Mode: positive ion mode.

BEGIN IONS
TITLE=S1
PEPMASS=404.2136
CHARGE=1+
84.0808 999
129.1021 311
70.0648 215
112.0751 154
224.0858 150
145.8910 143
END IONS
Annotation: The ion is C16H30N5O7+. This ion alone may not settle the call. Elutes at 912 s. CE 50.

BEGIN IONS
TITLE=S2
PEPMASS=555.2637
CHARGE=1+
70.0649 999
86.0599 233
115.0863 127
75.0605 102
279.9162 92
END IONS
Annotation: Formula only (level 4): C23H37F3N4O8, [M+H]+. Elutes at 936 s. CE 50.

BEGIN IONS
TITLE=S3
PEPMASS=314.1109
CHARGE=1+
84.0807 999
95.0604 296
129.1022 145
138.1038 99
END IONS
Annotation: Ion C11H21KN3O5+, likely [M+K]+ of C11H21N3O5; structure open. Class: Carboxylic acids and derivatives. This ion alone may not settle the call. Elutes at 969 s. CE 50.

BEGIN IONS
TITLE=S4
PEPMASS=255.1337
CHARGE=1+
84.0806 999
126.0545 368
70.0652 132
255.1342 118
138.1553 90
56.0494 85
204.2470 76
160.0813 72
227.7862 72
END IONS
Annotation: The ion is C12H19N2O4+. Class: Carboxylic acids and derivatives. Elutes at 973 s. CE 50.
Ranked candidates: NC(CCCC[n+]1cc(O)cc(CO)c1)C(=O)O as [M]+: 12%; Pyridosine, Cc1cc(=O)c(O)cn1CCCCC(N)C(=O)O as [M+H]+: 10%; Cc1c(O)c(=O)ccn1CCCCC(N)C(=O)O as [M+H]+: 4%; other: 74%

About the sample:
Organism or sample type: Escherichia coli
Mass spectrometer: Thermo Orbitrap Exploris 240
This injection: material: culture supernatant; time: 0 h; strain: clinical isolate; dose: 4x MIC
Data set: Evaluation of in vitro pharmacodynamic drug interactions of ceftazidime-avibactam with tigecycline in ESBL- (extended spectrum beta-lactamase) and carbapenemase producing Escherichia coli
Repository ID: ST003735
